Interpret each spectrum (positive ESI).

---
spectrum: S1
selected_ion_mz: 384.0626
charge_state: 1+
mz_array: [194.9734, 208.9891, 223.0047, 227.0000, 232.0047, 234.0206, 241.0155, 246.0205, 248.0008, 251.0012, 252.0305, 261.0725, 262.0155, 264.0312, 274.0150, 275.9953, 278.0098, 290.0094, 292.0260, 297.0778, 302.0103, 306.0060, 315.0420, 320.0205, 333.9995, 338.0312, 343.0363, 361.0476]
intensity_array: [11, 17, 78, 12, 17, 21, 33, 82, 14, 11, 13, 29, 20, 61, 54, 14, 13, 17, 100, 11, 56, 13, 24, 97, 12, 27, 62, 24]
Unassigned. Elutes at 2.4 min.

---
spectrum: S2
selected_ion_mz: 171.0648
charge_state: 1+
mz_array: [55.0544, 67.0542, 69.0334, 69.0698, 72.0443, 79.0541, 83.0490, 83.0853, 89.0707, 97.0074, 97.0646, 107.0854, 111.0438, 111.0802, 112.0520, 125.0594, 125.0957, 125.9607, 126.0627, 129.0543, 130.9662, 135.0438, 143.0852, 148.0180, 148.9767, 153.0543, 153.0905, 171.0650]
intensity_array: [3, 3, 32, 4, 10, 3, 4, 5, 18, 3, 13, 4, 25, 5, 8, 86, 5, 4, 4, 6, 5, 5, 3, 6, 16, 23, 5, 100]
Ion C8H11O4+, likely [M+H]+ of C8H10O4; structure open. Elutes at 2.4 min.
Peak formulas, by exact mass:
m/z 69.0334 C4H5O+
m/z 69.0698 C5H9+
m/z 83.0490 C5H7O+
m/z 83.0853 C6H11+
m/z 97.0646 C6H9O+
m/z 111.0438 C6H7O2+
m/z 125.0594 C7H9O2+
m/z 129.0543 C6H9O3+
m/z 135.0438 C8H7O2+
m/z 153.0543 C8H9O3+
m/z 171.0650 precursor
Ranked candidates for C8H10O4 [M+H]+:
Penicillic acid, C=C(C)C(=O)C(=CC(=O)O)OC (15%)
5-hydroxy-4-methoxy-5-prop-1-en-2-ylfuran-2-one, C=C(C)C1(O)OC(=O)C=C1OC (6%)
something else (79%)

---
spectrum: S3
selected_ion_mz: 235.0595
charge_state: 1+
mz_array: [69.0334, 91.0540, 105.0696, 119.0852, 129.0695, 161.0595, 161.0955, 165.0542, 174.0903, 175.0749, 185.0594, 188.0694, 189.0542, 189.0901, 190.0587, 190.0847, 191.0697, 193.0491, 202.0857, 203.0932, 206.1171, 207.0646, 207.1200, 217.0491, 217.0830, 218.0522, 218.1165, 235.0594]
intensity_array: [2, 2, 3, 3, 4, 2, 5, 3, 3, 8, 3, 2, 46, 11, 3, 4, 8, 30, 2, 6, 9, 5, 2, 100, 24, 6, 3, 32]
Ion formula C12H11O5+; adduct and structure open. Elutes at 2.5 min.
Peak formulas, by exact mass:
m/z 189.0542 C11H9O3+
m/z 191.0697 C11H11O3+
m/z 193.0491 C10H9O4+
m/z 207.0646 C11H11O4+
m/z 217.0491 C12H9O4+
m/z 235.0594 precursor

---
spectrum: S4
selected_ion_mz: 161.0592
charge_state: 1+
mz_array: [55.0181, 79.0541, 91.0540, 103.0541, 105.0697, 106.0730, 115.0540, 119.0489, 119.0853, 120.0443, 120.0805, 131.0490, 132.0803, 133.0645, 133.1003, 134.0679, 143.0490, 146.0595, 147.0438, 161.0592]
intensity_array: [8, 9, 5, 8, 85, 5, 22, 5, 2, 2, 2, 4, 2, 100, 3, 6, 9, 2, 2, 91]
Ion formula C10H9O2+; adduct and structure open. Elutes at 2.5 min.
Peak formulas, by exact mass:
m/z 55.0181 C3H3O+
m/z 79.0541 C6H7+
m/z 91.0540 C7H7+
m/z 103.0541 C8H7+
m/z 105.0697 C8H9+
m/z 115.0540 C9H7+
m/z 119.0489 C8H7O+
m/z 133.0645 C9H9O+
m/z 143.0490 C10H7O+
m/z 161.0592 precursor

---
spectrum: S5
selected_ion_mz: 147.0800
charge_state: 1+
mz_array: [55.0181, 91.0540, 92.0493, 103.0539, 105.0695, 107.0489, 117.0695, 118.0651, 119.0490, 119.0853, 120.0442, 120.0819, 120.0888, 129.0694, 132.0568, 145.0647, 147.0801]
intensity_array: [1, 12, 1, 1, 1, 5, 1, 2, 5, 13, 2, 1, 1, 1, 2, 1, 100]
Ion formula C10H11O+; adduct and structure open. Elutes at 2.6 min.
Peak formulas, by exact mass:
m/z 55.0181 C3H3O+
m/z 91.0540 C7H7+
m/z 103.0539 C8H7+
m/z 105.0695 C8H9+
m/z 107.0489 C7H7O+
m/z 117.0695 C9H9+
m/z 119.0490 C8H7O+
m/z 119.0853 C9H11+
m/z 129.0694 C10H9+
m/z 132.0568 C9H8O+•
m/z 147.0801 precursor

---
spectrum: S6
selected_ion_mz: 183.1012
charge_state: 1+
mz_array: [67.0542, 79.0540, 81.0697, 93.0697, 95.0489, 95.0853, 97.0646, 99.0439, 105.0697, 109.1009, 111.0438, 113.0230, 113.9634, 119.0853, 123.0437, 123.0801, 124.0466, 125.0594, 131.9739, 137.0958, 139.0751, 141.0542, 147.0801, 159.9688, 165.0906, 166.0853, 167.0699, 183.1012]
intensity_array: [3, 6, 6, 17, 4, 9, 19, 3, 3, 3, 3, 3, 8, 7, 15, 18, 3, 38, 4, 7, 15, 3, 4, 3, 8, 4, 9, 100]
Ion formula C10H15O3+; adduct and structure open. Elutes at 2.6 min.
Peak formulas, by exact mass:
m/z 67.0542 C5H7+
m/z 79.0540 C6H7+
m/z 81.0697 C6H9+
m/z 93.0697 C7H9+
m/z 95.0489 C6H7O+
m/z 95.0853 C7H11+
m/z 97.0646 C6H9O+
m/z 99.0439 C5H7O2+
m/z 105.0697 C8H9+
m/z 109.1009 C8H13+
m/z 111.0438 C6H7O2+
m/z 113.0230 C5H5O3+
m/z 119.0853 C9H11+
m/z 123.0437 C7H7O2+
m/z 123.0801 C8H11O+
m/z 125.0594 C7H9O2+
m/z 137.0958 C9H13O+
m/z 139.0751 C8H11O2+
m/z 141.0542 C7H9O3+
m/z 147.0801 C10H11O+
m/z 165.0906 C10H13O2+
m/z 167.0699 C9H11O3+
m/z 183.1012 precursor

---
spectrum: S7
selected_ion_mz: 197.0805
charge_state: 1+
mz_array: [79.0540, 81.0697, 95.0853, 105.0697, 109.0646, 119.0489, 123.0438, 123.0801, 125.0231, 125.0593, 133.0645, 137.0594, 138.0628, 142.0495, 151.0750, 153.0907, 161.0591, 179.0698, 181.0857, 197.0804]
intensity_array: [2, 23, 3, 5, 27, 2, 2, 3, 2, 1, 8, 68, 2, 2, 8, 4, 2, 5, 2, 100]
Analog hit: Terrein | CCCC1CC(=O)C(=O)C1=O | [M+H]+ | delta +42.0106 | +C2H2O. So [M+H]+ of C10H12O4. Reads as an acetyl group added. Treat the relationship as a lead only. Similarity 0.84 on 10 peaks. Elutes at 2.6 min.
Peak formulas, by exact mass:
m/z 79.0540 C6H7+
m/z 81.0697 C6H9+
m/z 109.0646 C7H9O+
m/z 119.0489 C8H7O+
m/z 123.0801 C8H11O+
m/z 133.0645 C9H9O+
m/z 137.0594 C8H9O2+
m/z 151.0750 C9H11O2+
m/z 161.0591 C10H9O2+
m/z 179.0698 C10H11O3+
m/z 197.0804 precursor

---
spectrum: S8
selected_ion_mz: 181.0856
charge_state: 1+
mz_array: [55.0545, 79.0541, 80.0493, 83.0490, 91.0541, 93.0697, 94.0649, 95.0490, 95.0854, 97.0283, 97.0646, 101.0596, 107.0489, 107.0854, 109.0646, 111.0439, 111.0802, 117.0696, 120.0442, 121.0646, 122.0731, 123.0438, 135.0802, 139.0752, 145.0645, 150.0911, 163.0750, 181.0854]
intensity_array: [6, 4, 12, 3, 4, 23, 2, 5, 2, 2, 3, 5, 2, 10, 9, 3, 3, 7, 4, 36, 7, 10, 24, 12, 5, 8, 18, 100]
Ion formula C10H13O3+; adduct and structure open. Elutes at 2.7 min.
Peak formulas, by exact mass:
m/z 55.0545 C4H7+
m/z 79.0541 C6H7+
m/z 83.0490 C5H7O+
m/z 91.0541 C7H7+
m/z 93.0697 C7H9+
m/z 95.0490 C6H7O+
m/z 95.0854 C7H11+
m/z 97.0283 C5H5O2+
m/z 97.0646 C6H9O+
m/z 101.0596 C5H9O2+
m/z 107.0489 C7H7O+
m/z 107.0854 C8H11+
m/z 109.0646 C7H9O+
m/z 111.0439 C6H7O2+
m/z 111.0802 C7H11O+
m/z 117.0696 C9H9+
m/z 121.0646 C8H9O+
m/z 122.0731 C8H10O+•
m/z 123.0438 C7H7O2+
m/z 135.0802 C9H11O+
m/z 139.0752 C8H11O2+
m/z 145.0645 C10H9O+
m/z 163.0750 C10H11O2+
m/z 181.0854 precursor

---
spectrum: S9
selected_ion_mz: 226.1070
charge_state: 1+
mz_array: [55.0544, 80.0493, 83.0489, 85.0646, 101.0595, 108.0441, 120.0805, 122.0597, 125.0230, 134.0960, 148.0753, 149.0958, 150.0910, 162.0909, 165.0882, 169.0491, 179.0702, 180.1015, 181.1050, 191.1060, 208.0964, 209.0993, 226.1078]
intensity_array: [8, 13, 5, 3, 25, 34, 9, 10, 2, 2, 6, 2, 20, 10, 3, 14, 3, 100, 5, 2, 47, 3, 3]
Ion C11H16NO4+, likely [M+H]+ of C11H15NO4; structure open. Elutes at 2.7 min.
Peak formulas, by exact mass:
m/z 55.0544 C4H7+
m/z 80.0493 C5H6N+
m/z 83.0489 C5H7O+
m/z 101.0595 C5H9O2+
m/z 108.0441 C6H6NO+
m/z 120.0805 C8H10N+
m/z 122.0597 C7H8NO+
m/z 148.0753 C9H10NO+
m/z 150.0910 C9H12NO+
m/z 162.0909 C10H12NO+
m/z 169.0491 C8H9O4+
m/z 180.1015 C10H14NO2+
m/z 208.0964 C11H14NO3+
m/z 226.1078 precursor
Ranked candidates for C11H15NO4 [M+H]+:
5-[2-formyl-5-(hydroxymethyl)pyrrol-1-yl]pentanoic acid, O=Cc1ccc(CO)n1CCCCC(=O)O (in silico) (11%)
something else (89%)

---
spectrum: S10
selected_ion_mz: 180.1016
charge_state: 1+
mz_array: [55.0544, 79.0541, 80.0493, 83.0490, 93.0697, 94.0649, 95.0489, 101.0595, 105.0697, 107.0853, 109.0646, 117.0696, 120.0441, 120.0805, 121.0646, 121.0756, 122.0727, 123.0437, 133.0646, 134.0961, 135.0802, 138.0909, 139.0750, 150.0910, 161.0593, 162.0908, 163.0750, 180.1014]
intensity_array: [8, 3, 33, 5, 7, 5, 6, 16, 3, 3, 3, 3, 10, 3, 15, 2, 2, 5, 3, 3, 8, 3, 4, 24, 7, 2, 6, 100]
Ion formula C10H14NO2+; adduct and structure open. Elutes at 2.8 min.
Peak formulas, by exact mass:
m/z 55.0544 C4H7+
m/z 79.0541 C6H7+
m/z 80.0493 C5H6N+
m/z 83.0490 C5H7O+
m/z 93.0697 C7H9+
m/z 94.0649 C6H8N+
m/z 95.0489 C6H7O+
m/z 101.0595 C5H9O2+
m/z 105.0697 C8H9+
m/z 107.0853 C8H11+
m/z 109.0646 C7H9O+
m/z 117.0696 C9H9+
m/z 120.0441 C7H6NO+
m/z 120.0805 C8H10N+
m/z 121.0646 C8H9O+
m/z 123.0437 C7H7O2+
m/z 133.0646 C9H9O+
m/z 134.0961 C9H12N+
m/z 135.0802 C9H11O+
m/z 138.0909 C8H12NO+
m/z 139.0750 C8H11O2+
m/z 150.0910 C9H12NO+
m/z 162.0908 C10H12NO+
m/z 163.0750 C10H11O2+
m/z 180.1014 precursor

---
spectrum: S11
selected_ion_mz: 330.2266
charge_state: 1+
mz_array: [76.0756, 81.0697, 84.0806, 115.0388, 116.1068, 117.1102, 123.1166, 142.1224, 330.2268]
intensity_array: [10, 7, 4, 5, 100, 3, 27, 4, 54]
Ion C17H32NO5+, likely [M+H]+ of C17H31NO5; structure open. Likely class: Fatty Acyls. Elutes at 2.8 min.
Peak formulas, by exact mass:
m/z 76.0756 C3H10NO+
m/z 81.0697 C6H9+
m/z 84.0806 C5H10N+
m/z 115.0388 C5H7O3+
m/z 116.1068 C6H14NO+
m/z 123.1166 C9H15+
m/z 330.2268 precursor
Ranked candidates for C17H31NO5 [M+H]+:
COCCN1C(C)(C)CC(OC(=O)CCCC(=O)O)CC1(C)C (in silico) (9%)
COCCN1C(C)(C)CC(OC(=O)CCC(=O)OC)CC1(C)C (in silico) (6%)
something else (85%)

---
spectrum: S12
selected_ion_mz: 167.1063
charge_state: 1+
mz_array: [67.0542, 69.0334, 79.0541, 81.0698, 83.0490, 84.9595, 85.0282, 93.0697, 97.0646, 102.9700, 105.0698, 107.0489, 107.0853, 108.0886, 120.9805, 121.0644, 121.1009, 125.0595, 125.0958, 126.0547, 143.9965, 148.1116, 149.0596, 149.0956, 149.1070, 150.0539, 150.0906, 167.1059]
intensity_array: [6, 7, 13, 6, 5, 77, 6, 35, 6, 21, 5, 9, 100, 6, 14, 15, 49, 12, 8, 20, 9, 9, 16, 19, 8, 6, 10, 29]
Ion formula C10H15O2+; adduct and structure open. Elutes at 2.8 min.
Peak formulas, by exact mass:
m/z 67.0542 C5H7+
m/z 69.0334 C4H5O+
m/z 79.0541 C6H7+
m/z 81.0698 C6H9+
m/z 83.0490 C5H7O+
m/z 85.0282 C4H5O2+
m/z 93.0697 C7H9+
m/z 97.0646 C6H9O+
m/z 105.0698 C8H9+
m/z 107.0489 C7H7O+
m/z 107.0853 C8H11+
m/z 121.0644 C8H9O+
m/z 121.1009 C9H13+
m/z 125.0595 C7H9O2+
m/z 125.0958 C8H13O+
m/z 149.0956 C10H13O+
m/z 167.1059 precursor

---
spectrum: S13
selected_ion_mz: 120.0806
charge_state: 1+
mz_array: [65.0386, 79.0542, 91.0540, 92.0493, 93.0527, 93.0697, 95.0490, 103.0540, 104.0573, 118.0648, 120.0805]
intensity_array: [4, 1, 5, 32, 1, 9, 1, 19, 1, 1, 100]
Ion formula C8H10N+; adduct and structure open. Elutes at 2.9 min.
Peak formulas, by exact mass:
m/z 65.0386 C5H5+
m/z 91.0540 C7H7+
m/z 92.0493 C6H6N+
m/z 93.0697 C7H9+
m/z 103.0540 C8H7+
m/z 120.0805 precursor

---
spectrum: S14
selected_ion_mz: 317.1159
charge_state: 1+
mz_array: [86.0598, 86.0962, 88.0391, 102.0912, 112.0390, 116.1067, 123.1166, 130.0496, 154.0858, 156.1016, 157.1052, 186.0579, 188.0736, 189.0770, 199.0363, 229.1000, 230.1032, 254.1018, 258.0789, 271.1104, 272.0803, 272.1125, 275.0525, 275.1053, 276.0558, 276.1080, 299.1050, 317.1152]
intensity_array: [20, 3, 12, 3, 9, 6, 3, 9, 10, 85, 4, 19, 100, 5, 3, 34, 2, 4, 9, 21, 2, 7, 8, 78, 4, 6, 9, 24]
Ion C13H21N2O5S+, likely [M+H]+ of C13H20N2O5S; structure open. Likely class: Carboxylic acids and derivatives. Elutes at 2.9 min.
Peak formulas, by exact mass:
m/z 86.0598 C4H8NO+
m/z 88.0391 C3H6NO2+
m/z 112.0390 C5H6NO2+
m/z 116.1067 C6H14NO+
m/z 130.0496 C5H8NO3+
m/z 154.0858 C8H12NO2+
m/z 156.1016 C8H14NO2+
m/z 186.0579 C8H12NO2S+
m/z 188.0736 C8H14NO2S+
m/z 229.1000 C10H17N2O2S+
m/z 258.0789 C11H16NO4S+
m/z 271.1104 C12H19N2O3S+
m/z 275.1053 C11H19N2O4S+
m/z 299.1050 C13H19N2O4S+
m/z 317.1152 precursor

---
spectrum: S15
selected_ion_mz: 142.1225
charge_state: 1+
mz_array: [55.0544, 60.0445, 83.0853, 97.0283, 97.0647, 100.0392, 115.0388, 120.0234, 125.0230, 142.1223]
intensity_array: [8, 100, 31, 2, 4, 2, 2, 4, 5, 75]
Ion C8H16NO+, likely [M+H]+ of C8H15NO; structure open. Elutes at 2.9 min.
Peak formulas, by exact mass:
m/z 55.0544 C4H7+
m/z 60.0445 C2H6NO+
m/z 83.0853 C6H11+
m/z 142.1223 precursor
Ranked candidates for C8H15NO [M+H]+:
N-Cyclohexylacetamide, CC(=O)NC1CCCCC1 (47%)
something else (53%)

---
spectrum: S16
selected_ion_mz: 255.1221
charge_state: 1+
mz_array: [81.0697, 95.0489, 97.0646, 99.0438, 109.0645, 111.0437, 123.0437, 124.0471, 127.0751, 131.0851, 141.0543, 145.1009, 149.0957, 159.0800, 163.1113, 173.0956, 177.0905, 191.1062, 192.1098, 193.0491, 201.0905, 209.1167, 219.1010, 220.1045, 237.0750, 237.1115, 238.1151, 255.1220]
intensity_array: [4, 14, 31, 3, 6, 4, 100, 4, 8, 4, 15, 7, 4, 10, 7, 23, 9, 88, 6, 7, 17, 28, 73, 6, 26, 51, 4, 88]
Ion C13H19O5+, likely [M+H]+ of C13H18O5; structure open. Elutes at 3.0 min.
Peak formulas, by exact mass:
m/z 81.0697 C6H9+
m/z 95.0489 C6H7O+
m/z 97.0646 C6H9O+
m/z 109.0645 C7H9O+
m/z 123.0437 C7H7O2+
m/z 127.0751 C7H11O2+
m/z 131.0851 C10H11+
m/z 141.0543 C7H9O3+
m/z 145.1009 C11H13+
m/z 159.0800 C11H11O+
m/z 163.1113 C11H15O+
m/z 173.0956 C12H13O+
m/z 177.0905 C11H13O2+
m/z 191.1062 C12H15O2+
m/z 193.0491 C10H9O4+
m/z 201.0905 C13H13O2+
m/z 209.1167 C12H17O3+
m/z 219.1010 C13H15O3+
m/z 237.1115 C13H17O4+
m/z 255.1220 precursor

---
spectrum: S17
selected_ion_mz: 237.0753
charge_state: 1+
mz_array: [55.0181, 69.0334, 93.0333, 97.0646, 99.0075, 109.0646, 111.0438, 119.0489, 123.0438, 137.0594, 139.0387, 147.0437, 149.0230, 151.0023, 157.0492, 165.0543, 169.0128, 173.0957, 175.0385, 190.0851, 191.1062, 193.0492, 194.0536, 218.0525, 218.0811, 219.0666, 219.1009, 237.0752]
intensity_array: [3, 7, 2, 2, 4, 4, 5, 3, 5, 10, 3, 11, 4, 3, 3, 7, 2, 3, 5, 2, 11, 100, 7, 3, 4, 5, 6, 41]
Ion formula C12H13O5+; adduct and structure open. May be an in-source fragment of S16. Elutes at 3.0 min.
Peak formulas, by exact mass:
m/z 69.0334 C4H5O+
m/z 109.0646 C7H9O+
m/z 111.0438 C6H7O2+
m/z 123.0438 C7H7O2+
m/z 137.0594 C8H9O2+
m/z 147.0437 C9H7O2+
m/z 149.0230 C8H5O3+
m/z 165.0543 C9H9O3+
m/z 175.0385 C10H7O3+
m/z 193.0492 C10H9O4+
m/z 237.0752 precursor

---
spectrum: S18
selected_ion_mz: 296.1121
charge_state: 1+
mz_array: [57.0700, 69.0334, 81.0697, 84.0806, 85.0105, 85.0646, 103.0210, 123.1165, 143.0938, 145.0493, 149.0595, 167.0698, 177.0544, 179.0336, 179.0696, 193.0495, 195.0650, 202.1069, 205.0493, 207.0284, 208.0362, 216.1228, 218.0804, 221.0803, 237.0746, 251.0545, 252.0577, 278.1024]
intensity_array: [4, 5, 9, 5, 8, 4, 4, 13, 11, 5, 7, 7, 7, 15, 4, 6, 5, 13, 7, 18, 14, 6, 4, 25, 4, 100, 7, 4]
Ion formula C14H18NO6+; adduct and structure open. Elutes at 3.1 min.
Peak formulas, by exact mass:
m/z 69.0334 C4H5O+
m/z 81.0697 C6H9+
m/z 84.0806 C5H10N+
m/z 85.0646 C5H9O+
m/z 123.1165 C9H15+
m/z 145.0493 C6H9O4+
m/z 149.0595 C9H9O2+
m/z 167.0698 C9H11O3+
m/z 177.0544 C10H9O3+
m/z 179.0336 C9H7O4+
m/z 179.0696 C10H11O3+
m/z 193.0495 C10H9O4+
m/z 195.0650 C10H11O4+
m/z 205.0493 C11H9O4+
m/z 207.0284 C10H7O5+
m/z 208.0362 C10H8O5+•
m/z 218.0804 C12H12NO3+
m/z 221.0803 C12H13O4+
m/z 251.0545 C12H11O6+

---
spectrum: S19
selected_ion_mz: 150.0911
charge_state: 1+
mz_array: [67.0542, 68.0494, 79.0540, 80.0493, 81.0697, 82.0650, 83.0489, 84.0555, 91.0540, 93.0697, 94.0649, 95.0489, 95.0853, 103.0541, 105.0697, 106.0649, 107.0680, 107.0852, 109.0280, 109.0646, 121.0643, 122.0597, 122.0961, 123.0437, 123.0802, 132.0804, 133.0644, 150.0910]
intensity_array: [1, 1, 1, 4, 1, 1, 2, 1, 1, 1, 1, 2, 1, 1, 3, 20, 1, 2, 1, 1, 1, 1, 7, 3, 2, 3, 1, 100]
Ion formula C9H12NO+; adduct and structure open. Elutes at 3.1 min.
Peak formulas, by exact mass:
m/z 67.0542 C5H7+
m/z 79.0540 C6H7+
m/z 80.0493 C5H6N+
m/z 81.0697 C6H9+
m/z 82.0650 C5H8N+
m/z 83.0489 C5H7O+
m/z 91.0540 C7H7+
m/z 93.0697 C7H9+
m/z 94.0649 C6H8N+
m/z 95.0489 C6H7O+
m/z 95.0853 C7H11+
m/z 105.0697 C8H9+
m/z 106.0649 C7H8N+
m/z 107.0852 C8H11+
m/z 109.0646 C7H9O+
m/z 122.0961 C8H12N+
m/z 123.0802 C8H11O+
m/z 132.0804 C9H10N+
m/z 133.0644 C9H9O+
m/z 150.0910 precursor

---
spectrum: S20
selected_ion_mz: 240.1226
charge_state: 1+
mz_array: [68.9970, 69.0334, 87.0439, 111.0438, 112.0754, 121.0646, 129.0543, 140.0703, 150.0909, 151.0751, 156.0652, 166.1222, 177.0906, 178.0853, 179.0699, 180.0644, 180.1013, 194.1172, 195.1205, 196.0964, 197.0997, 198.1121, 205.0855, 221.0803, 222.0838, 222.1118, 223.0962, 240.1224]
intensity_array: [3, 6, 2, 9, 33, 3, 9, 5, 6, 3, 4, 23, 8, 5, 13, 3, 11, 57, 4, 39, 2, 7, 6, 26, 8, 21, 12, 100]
Ion C12H18NO4+, likely [M+H]+ of C12H17NO4; structure open. Elutes at 3.1 min.
Peak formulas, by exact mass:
m/z 68.9970 C3HO2+
m/z 69.0334 C4H5O+
m/z 87.0439 C4H7O2+
m/z 111.0438 C6H7O2+
m/z 112.0754 C6H10NO+
m/z 121.0646 C8H9O+
m/z 129.0543 C6H9O3+
m/z 140.0703 C7H10NO2+
m/z 150.0909 C9H12NO+
m/z 151.0751 C9H11O2+
m/z 156.0652 C7H10NO3+
m/z 166.1222 C10H16NO+
m/z 177.0906 C11H13O2+
m/z 178.0853 C10H12NO2+
m/z 179.0699 C10H11O3+
m/z 180.0644 C9H10NO3+
m/z 180.1013 C10H14NO2+
m/z 194.1172 C11H16NO2+
m/z 196.0964 C10H14NO3+
m/z 198.1121 C10H16NO3+
m/z 205.0855 C12H13O3+
m/z 222.1118 C12H16NO3+
m/z 223.0962 C12H15O4+
m/z 240.1224 precursor

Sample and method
Source: Alternaria
MS platform: Q Exactive
Material: fungal culture extract
Time: 3 weeks
Extract: ethyl acetate
Method: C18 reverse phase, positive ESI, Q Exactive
Data set: Chemical and Genetic Fungal Diversity
